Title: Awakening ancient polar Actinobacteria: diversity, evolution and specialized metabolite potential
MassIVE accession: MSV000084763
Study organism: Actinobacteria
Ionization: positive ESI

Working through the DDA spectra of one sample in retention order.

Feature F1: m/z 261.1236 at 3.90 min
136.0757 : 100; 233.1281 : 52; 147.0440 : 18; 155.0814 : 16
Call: The ion is C14H17N2O3+.
Peak assignments: m/z 136.0757 C8H10NO+; m/z 147.0440 C9H7O2+; m/z 155.0814 C7H11N2O2+; m/z 233.1281 C13H17N2O2+ (loss of CO)

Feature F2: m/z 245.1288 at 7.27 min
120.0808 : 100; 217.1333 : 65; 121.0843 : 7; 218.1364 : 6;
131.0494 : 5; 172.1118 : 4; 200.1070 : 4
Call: [M+H]+ of C14H16N2O2: cyclo(L-Phe-D-Pro), O=C1NC(Cc2ccccc2)C(=O)N2CCCC12, or an isomer much like it. Likely class: Carboxylic acids and derivatives.
Ranked candidates for C14H16N2O2 [M+H]+: cyclo(L-Phe-D-Pro), O=C1NC(Cc2ccccc2)C(=O)N2CCCC12, p=95%; other, p=5%
Peak assignments: m/z 120.0808 C8H10N+; m/z 131.0494 C9H7O+; m/z 172.1118 C12H14N+ (loss of C2H3NO2); m/z 200.1070 C13H14NO+ (loss of CH3NO); m/z 217.1333 C13H17N2O+ (loss of CO)

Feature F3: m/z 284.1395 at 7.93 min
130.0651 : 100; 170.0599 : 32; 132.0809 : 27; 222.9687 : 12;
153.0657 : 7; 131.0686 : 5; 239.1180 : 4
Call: C16H17N3O2, seen as [M+H]+. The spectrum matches cyclo(L-Trp-L-Pro), O=C1NC(Cc2c[nH]c3ccccc23)C(=O)N2CCCC12 (MSI level 2). Compound class: Organic acids and derivatives > Carboxylic acids and derivatives.
Peak assignments: m/z 130.0651 C9H8N+ indolylmethyl (quinolinium); m/z 132.0809 C9H10N+; m/z 153.0657 C7H9N2O2+; m/z 170.0599 C11H8NO+; m/z 239.1180 C15H15N2O+ (loss of CH3NO)

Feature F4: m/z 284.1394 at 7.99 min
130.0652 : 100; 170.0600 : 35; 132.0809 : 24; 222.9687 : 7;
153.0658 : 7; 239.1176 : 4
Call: Neutral formula C16H17N3O2 ([M+H]+); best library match cyclo(L-Trp-L-Pro), SMILES O=C1NC(Cc2c[nH]c3ccccc23)C(=O)N2CCCC12. (Organic acids and derivatives / Carboxylic acids and derivatives).
Peak assignments: m/z 130.0652 C9H8N+ indolylmethyl (quinolinium); m/z 132.0809 C9H10N+; m/z 153.0658 C7H9N2O2+; m/z 170.0600 C11H8NO+; m/z 239.1176 C15H15N2O+ (loss of CH3NO)

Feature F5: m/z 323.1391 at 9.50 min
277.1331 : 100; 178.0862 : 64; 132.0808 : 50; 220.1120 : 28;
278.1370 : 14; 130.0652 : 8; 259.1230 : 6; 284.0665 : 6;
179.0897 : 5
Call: Likely formula C19H18N2O3 ([M+H]+, ion C19H19N2O3+).
Peak assignments: m/z 130.0652 C9H8N+; m/z 132.0808 C9H10N+; m/z 178.0862 C10H12NO2+; m/z 220.1120 C16H14N+; m/z 259.1230 C18H15N2+ (loss of CH2O2 + H2O); m/z 277.1331 C18H17N2O+ (loss of CH2O2)

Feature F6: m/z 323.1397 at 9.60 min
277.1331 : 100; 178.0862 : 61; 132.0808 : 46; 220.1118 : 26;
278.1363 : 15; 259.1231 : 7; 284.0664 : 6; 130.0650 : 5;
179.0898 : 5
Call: Likely formula C19H18N2O3 ([M+H]+, ion C19H19N2O3+).
Peak assignments: m/z 130.0650 C9H8N+; m/z 132.0808 C9H10N+; m/z 178.0862 C10H12NO2+; m/z 220.1118 C16H14N+; m/z 259.1231 C18H15N2+ (loss of CH2O2 + H2O); m/z 277.1331 C18H17N2O+ (loss of CH2O2)

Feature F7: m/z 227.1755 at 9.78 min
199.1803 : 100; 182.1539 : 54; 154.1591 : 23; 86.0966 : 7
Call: Likely formula C12H22N2O2 ([M+H]+, ion C12H23N2O2+). Likely class: Carboxylic acids and derivatives.
Ranked candidates for C12H22N2O2 [M+H]+: Cyclo(L-leucyl-leucyl), CC(C)CC1NC(=O)C(CC(C)C)NC1=O, p=28%; Cyclo-(Leu-Ile), CCC(C)C1N=C(O)C(CC(C)C)N=C1O, p=14%; cyclo(L-isoleucyl-isoleucyl), CCC(C)C1NC(=O)C(C(C)CC)NC1=O, p=7%; other, p=51%
Peak assignments: m/z 86.0966 C5H12N+; m/z 154.1591 C10H20N+ (loss of C2H3NO2); m/z 182.1539 C11H20NO+ (loss of CH3NO); m/z 199.1803 C11H23N2O+ (loss of CO)

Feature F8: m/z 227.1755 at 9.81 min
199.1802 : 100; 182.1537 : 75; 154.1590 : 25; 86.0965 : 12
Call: Likely formula C12H22N2O2 ([M+H]+, ion C12H23N2O2+). Likely class: Carboxylic acids and derivatives.
Ranked candidates for C12H22N2O2 [M+H]+: Cyclo(L-leucyl-leucyl), CC(C)CC1NC(=O)C(CC(C)C)NC1=O, p=28%; Cyclo-(Leu-Ile), CCC(C)C1N=C(O)C(CC(C)C)N=C1O, p=14%; cyclo(L-isoleucyl-isoleucyl), CCC(C)C1NC(=O)C(C(C)CC)NC1=O, p=7%; other, p=51%
Peak assignments: m/z 86.0965 C5H12N+; m/z 154.1590 C10H20N+ (loss of C2H3NO2); m/z 182.1537 C11H20NO+ (loss of CH3NO); m/z 199.1802 C11H23N2O+ (loss of CO)

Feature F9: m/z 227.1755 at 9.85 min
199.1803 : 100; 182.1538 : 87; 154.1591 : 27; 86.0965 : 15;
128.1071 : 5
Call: Likely formula C12H22N2O2 ([M+H]+, ion C12H23N2O2+). Likely class: Carboxylic acids and derivatives.
Ranked candidates for C12H22N2O2 [M+H]+: Cyclo(L-leucyl-leucyl), CC(C)CC1NC(=O)C(CC(C)C)NC1=O, p=28%; Cyclo-(Leu-Ile), CCC(C)C1N=C(O)C(CC(C)C)N=C1O, p=14%; cyclo(L-isoleucyl-isoleucyl), CCC(C)C1NC(=O)C(C(C)CC)NC1=O, p=7%; other, p=51%
Peak assignments: m/z 86.0965 C5H12N+; m/z 128.1071 C7H14NO+ (loss of C5H9NO); m/z 154.1591 C10H20N+ (loss of C2H3NO2); m/z 182.1538 C11H20NO+ (loss of CH3NO); m/z 199.1803 C11H23N2O+ (loss of CO)

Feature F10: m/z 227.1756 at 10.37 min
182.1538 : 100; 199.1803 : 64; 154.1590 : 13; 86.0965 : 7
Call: Likely formula C12H22N2O2 ([M+H]+, ion C12H23N2O2+).
Ranked candidates for C12H22N2O2 [M+H]+: Cyclo(L-leucyl-leucyl), CC(C)CC1NC(=O)C(CC(C)C)NC1=O, p=28%; Cyclo-(Leu-Ile), CCC(C)C1N=C(O)C(CC(C)C)N=C1O, p=14%; cyclo(L-isoleucyl-isoleucyl), CCC(C)C1NC(=O)C(C(C)CC)NC1=O, p=7%; other, p=51%
Peak assignments: m/z 86.0965 C5H12N+; m/z 154.1590 C10H20N+ (loss of C2H3NO2); m/z 182.1538 C11H20NO+ (loss of CH3NO); m/z 199.1803 C11H23N2O+ (loss of CO)

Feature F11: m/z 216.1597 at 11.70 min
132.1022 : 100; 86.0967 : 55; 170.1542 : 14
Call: Likely formula C11H21NO3 ([M+H]+, ion C11H22NO3+).
Ranked candidates for C11H21NO3 [M+H]+: 4-methyl-2-(3-methylbutanoylamino)pentanoic acid, CC(C)CC(=O)NC(CC(C)C)C(=O)O (in silico), p=5%; 4-methyl-2-(2-methylbutanoylamino)pentanoic acid, CCC(C)C(=O)NC(CC(C)C)C(=O)O, p=5%; other, p=90%
Peak assignments: m/z 86.0967 C5H12N+; m/z 132.1022 C6H14NO2+ (loss of C5H8O); m/z 170.1542 C10H20NO+ (loss of CH2O2)

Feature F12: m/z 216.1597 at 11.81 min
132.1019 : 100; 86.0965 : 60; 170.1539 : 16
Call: Likely formula C11H21NO3 ([M+H]+, ion C11H22NO3+).
Ranked candidates for C11H21NO3 [M+H]+: 4-methyl-2-(3-methylbutanoylamino)pentanoic acid, CC(C)CC(=O)NC(CC(C)C)C(=O)O (in silico), p=5%; 4-methyl-2-(2-methylbutanoylamino)pentanoic acid, CCC(C)C(=O)NC(CC(C)C)C(=O)O, p=5%; other, p=90%
Peak assignments: m/z 86.0965 C5H12N+; m/z 132.1019 C6H14NO2+ (loss of C5H8O); m/z 170.1539 C10H20NO+ (loss of CH2O2)

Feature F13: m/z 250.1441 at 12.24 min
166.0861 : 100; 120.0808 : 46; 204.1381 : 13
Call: The ion is C14H20NO3+.
Peak assignments: m/z 120.0808 C8H10N+; m/z 166.0861 C9H12NO2+ (loss of C5H8O); m/z 204.1381 C13H18NO+ (loss of CH2O2)

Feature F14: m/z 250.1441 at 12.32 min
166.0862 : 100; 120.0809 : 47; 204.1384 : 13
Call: The ion is C14H20NO3+. Likely class: Carboxylic acids and derivatives.
Peak assignments: m/z 120.0809 C8H10N+; m/z 166.0862 C9H12NO2+ (loss of C5H8O); m/z 204.1384 C13H18NO+ (loss of CH2O2)

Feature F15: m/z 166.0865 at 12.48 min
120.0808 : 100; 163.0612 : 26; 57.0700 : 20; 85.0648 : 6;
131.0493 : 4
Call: Likely formula C9H11NO2 ([M+H]+, ion C9H12NO2+).
Ranked candidates for C9H11NO2 [M+H]+: Phenylalanine, NC(Cc1ccccc1)C(=O)O, p=39%; other, p=61%
Peak assignments: m/z 57.0700 C4H9+; m/z 85.0648 C5H9O+ (loss of C4H3NO); m/z 120.0808 C8H10N+ (loss of CH2O2); m/z 131.0493 C9H7O+ (loss of H2O + NH3)

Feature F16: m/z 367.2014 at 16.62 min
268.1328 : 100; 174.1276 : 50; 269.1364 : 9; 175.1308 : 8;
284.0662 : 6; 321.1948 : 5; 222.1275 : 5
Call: Likely formula C22H26N2O3 ([M+H]+, ion C22H27N2O3+). Likely class: Carboxylic acids and derivatives.
Ranked candidates for C22H26N2O3 [M+H]+: O=C(O)C(Cc1ccccc1)NC(Cc1ccccc1)C(=O)N1CCCC1 (in silico), p=11%; CC(C)C(N)C(=O)N1Cc2ccccc2CC1C(=O)OCc1ccccc1, p=5%; other, p=84%
Peak assignments: m/z 174.1276 C12H16N+; m/z 222.1275 C16H16N+; m/z 268.1328 C17H18NO2+ (loss of C5H9NO)

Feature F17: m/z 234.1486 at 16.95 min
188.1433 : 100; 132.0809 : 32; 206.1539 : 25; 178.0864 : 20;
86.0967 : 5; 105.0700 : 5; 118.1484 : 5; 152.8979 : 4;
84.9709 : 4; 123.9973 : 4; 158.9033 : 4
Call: The ion is C14H20NO2+.
Peak assignments: m/z 86.0967 C5H12N+; m/z 105.0700 C8H9+; m/z 132.0809 C9H10N+; m/z 178.0864 C10H12NO2+ (loss of C4H8); m/z 188.1433 C13H18N+ (loss of CH2O2); m/z 206.1539 C13H20NO+ (loss of CO)

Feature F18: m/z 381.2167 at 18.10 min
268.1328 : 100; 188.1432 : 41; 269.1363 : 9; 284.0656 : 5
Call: Likely formula C23H28N2O3 ([M+H]+, ion C23H29N2O3+). Likely class: Carboxylic acids and derivatives.
Peak assignments: m/z 188.1432 C13H18N+; m/z 268.1328 C17H18NO2+

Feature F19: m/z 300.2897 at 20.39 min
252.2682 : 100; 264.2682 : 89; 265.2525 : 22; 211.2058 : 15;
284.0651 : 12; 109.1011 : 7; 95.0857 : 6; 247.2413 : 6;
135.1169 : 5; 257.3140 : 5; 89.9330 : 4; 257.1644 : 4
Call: Likely formula C18H37NO2 ([M+H]+, ion C18H38NO2+).
Peak assignments: m/z 95.0857 C7H11+; m/z 109.1011 C8H13+; m/z 135.1169 C10H15+; m/z 211.2058 C14H27O+ (loss of C4H11NO); m/z 252.2682 C17H34N+ (loss of CH4O2); m/z 264.2682 C18H34N+ (loss of 2 H2O); m/z 265.2525 C18H33O+ (loss of H2O + NH3)

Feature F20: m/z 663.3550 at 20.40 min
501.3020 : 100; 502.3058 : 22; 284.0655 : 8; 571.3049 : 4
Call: Unknown.

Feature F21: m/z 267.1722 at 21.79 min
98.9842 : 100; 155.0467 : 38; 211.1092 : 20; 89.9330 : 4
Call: Tributyl phosphate, CCCCOP(=O)(OCCCC)OCCCC; C12H27O4P, [M+H]+. No standard was run.
Ranked candidates for C12H27O4P [M+H]+: Tributyl phosphate, CCCCOP(=O)(OCCCC)OCCCC, p=91%; other, p=9%
Peak assignments: m/z 98.9842 H4O4P+; m/z 155.0467 C4H12O4P+; m/z 211.1092 C8H20O4P+ (loss of C4H8)

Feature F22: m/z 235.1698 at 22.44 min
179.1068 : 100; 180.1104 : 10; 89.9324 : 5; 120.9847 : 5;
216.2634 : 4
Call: The ion is C15H23O2+.
Peak assignments: m/z 179.1068 C11H15O2+ (loss of C4H8)

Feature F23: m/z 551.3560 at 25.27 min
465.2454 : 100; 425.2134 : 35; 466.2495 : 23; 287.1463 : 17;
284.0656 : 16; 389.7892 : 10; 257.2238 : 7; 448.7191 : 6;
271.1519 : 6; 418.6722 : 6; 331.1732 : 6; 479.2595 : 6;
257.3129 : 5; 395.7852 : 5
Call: Likely formula C29H52O8 ([M+Na]+, ion C29H52NaO8+). Likely class: Benzene and substituted derivatives.
Ranked candidates for C29H52O8 [M+Na]+: CCCCCCC(C)(C)c1ccc(OCCOCCOCCOCCOCCOCCOCCO)cc1, p=30%; CCC(C)(C)CC(C)(C)c1ccc(OCCOCCOCCOCCOCCOCCOCCO)cc1 (in silico), p=6%; other, p=64%
Peak assignments: m/z 271.1519 C12H24NaO5+; m/z 287.1463 C12H24NaO6+; m/z 331.1732 C14H28NaO7+; m/z 465.2454 C23H38NaO8+ (loss of C6H14)

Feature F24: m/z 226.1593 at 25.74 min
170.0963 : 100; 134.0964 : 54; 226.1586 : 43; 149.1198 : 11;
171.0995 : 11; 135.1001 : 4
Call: The ion is C16H20N+. Likely class: Benzene and substituted derivatives.
Peak assignments: m/z 134.0964 C9H12N+ (loss of C7H8); m/z 149.1198 C10H15N+•; m/z 170.0963 C12H12N+ (loss of C4H8); m/z 226.1586 precursor

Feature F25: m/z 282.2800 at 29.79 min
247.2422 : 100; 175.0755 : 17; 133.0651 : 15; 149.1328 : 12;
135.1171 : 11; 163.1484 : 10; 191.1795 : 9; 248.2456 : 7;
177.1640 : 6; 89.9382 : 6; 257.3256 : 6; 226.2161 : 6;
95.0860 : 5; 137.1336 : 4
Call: The ion is C18H36NO+.
Peak assignments: m/z 95.0860 C7H11+; m/z 135.1171 C10H15+; m/z 137.1336 C10H17+; m/z 149.1328 C11H17+; m/z 226.2161 C14H28NO+ (loss of C4H8); m/z 247.2422 C18H31+ (loss of H2O + NH3)

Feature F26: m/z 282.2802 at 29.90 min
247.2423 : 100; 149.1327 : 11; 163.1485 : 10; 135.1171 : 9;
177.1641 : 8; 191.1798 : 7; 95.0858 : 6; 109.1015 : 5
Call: The ion is C18H36NO+. Likely class: Fatty Acyls.
Peak assignments: m/z 95.0858 C7H11+; m/z 109.1015 C8H13+; m/z 135.1171 C10H15+; m/z 149.1327 C11H17+; m/z 247.2423 C18H31+ (loss of H2O + NH3)

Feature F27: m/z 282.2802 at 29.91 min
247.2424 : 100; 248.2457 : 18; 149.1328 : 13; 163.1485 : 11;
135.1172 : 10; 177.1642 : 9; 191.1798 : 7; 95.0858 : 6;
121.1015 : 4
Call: The ion is C18H36NO+. Likely class: Fatty Acyls.
Peak assignments: m/z 95.0858 C7H11+; m/z 121.1015 C9H13+; m/z 135.1172 C10H15+; m/z 149.1328 C11H17+; m/z 247.2424 C18H31+ (loss of H2O + NH3)

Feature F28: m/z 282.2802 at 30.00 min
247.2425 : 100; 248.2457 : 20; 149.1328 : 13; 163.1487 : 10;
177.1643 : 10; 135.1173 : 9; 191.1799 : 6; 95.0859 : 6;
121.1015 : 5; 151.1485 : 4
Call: The ion is C18H36NO+. Likely class: Fatty Acyls.
Peak assignments: m/z 95.0859 C7H11+; m/z 121.1015 C9H13+; m/z 135.1173 C10H15+; m/z 149.1328 C11H17+; m/z 151.1485 C11H19+; m/z 247.2425 C18H31+ (loss of H2O + NH3)

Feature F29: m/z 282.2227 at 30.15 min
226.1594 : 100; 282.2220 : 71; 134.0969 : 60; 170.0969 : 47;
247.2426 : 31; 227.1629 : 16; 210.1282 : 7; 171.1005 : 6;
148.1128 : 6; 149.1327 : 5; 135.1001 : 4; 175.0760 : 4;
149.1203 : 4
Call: Likely formula C20H27N ([M+H]+, ion C20H28N+). Likely class: Benzene and substituted derivatives.
Ranked candidates for C20H27N [M+H]+: DBDPA, CC(C)(C)c1ccc(Nc2ccc(C(C)(C)C)cc2)cc1, p=29%; other, p=71%
Peak assignments: m/z 134.0969 C9H12N+; m/z 148.1128 C10H14N+; m/z 149.1327 C11H17+; m/z 170.0969 C12H12N+; m/z 210.1282 C15H16N+ (loss of C5H12); m/z 226.1594 C16H20N+ (loss of C4H8); m/z 282.2220 precursor

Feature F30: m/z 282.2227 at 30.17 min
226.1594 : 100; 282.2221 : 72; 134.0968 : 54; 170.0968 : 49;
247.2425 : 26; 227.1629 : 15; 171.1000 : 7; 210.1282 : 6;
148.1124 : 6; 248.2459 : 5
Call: Likely formula C20H27N ([M+H]+, ion C20H28N+).
Ranked candidates for C20H27N [M+H]+: DBDPA, CC(C)(C)c1ccc(Nc2ccc(C(C)(C)C)cc2)cc1, p=29%; other, p=71%
Peak assignments: m/z 134.0968 C9H12N+; m/z 148.1124 C10H14N+; m/z 170.0968 C12H12N+; m/z 210.1282 C15H16N+ (loss of C5H12); m/z 226.1594 C16H20N+ (loss of C4H8); m/z 282.2221 precursor

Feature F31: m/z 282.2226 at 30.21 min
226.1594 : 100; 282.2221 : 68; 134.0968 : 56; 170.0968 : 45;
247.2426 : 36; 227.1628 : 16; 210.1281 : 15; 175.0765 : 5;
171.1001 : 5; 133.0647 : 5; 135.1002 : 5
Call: Likely formula C20H27N ([M+H]+, ion C20H28N+).
Ranked candidates for C20H27N [M+H]+: DBDPA, CC(C)(C)c1ccc(Nc2ccc(C(C)(C)C)cc2)cc1, p=29%; other, p=71%
Peak assignments: m/z 134.0968 C9H12N+; m/z 170.0968 C12H12N+; m/z 210.1281 C15H16N+ (loss of C5H12); m/z 226.1594 C16H20N+ (loss of C4H8); m/z 282.2221 precursor

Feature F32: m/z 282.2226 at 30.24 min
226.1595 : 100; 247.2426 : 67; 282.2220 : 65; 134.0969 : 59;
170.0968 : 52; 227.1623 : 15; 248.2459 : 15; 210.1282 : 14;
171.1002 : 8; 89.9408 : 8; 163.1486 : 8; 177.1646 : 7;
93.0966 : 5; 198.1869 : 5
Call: Likely formula C20H27N ([M+H]+, ion C20H28N+). Likely class: Benzene and substituted derivatives.
Ranked candidates for C20H27N [M+H]+: DBDPA, CC(C)(C)c1ccc(Nc2ccc(C(C)(C)C)cc2)cc1, p=29%; other, p=71%
Peak assignments: m/z 134.0969 C9H12N+; m/z 163.1486 C12H19+; m/z 170.0968 C12H12N+; m/z 177.1646 C13H21+; m/z 210.1282 C15H16N+ (loss of C5H12); m/z 226.1595 C16H20N+ (loss of C4H8); m/z 282.2220 precursor

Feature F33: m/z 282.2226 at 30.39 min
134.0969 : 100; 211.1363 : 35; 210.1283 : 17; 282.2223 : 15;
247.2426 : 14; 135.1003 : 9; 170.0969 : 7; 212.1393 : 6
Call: Likely formula C20H27N ([M+H]+, ion C20H28N+). Likely class: Benzene and substituted derivatives.
Ranked candidates for C20H27N [M+H]+: N-phenyl-4-(2,4,4-trimethylpentan-2-yl)aniline, CC(C)(C)CC(C)(C)c1ccc(Nc2ccccc2)cc1, p=32%; DBDPA, CC(C)(C)c1ccc(Nc2ccc(C(C)(C)C)cc2)cc1, p=4%; other, p=64%
Peak assignments: m/z 134.0969 C9H12N+; m/z 170.0969 C12H12N+; m/z 210.1283 C15H16N+ (loss of C5H12); m/z 211.1363 C15H17N+•; m/z 282.2223 precursor

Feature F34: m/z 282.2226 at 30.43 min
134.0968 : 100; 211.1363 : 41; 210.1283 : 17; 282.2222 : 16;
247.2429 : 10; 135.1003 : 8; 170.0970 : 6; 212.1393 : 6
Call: Likely formula C20H27N ([M+H]+, ion C20H28N+).
Ranked candidates for C20H27N [M+H]+: N-phenyl-4-(2,4,4-trimethylpentan-2-yl)aniline, CC(C)(C)CC(C)(C)c1ccc(Nc2ccccc2)cc1, p=32%; DBDPA, CC(C)(C)c1ccc(Nc2ccc(C(C)(C)C)cc2)cc1, p=4%; other, p=64%
Peak assignments: m/z 134.0968 C9H12N+; m/z 170.0970 C12H12N+; m/z 210.1283 C15H16N+ (loss of C5H12); m/z 211.1363 C15H17N+•; m/z 282.2222 precursor

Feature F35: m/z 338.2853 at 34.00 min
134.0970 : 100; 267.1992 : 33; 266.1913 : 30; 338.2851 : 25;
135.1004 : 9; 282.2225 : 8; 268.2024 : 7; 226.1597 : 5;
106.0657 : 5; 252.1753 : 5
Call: The ion is C24H36N+. Likely class: Benzene and substituted derivatives.
Peak assignments: m/z 106.0657 C7H8N+; m/z 134.0970 C9H12N+; m/z 226.1597 C16H20N+; m/z 252.1753 C18H22N+ (loss of C6H14); m/z 266.1913 C19H24N+ (loss of C5H12); m/z 267.1992 C19H25N+•; m/z 282.2225 C20H28N+ (loss of C4H8); m/z 338.2851 precursor
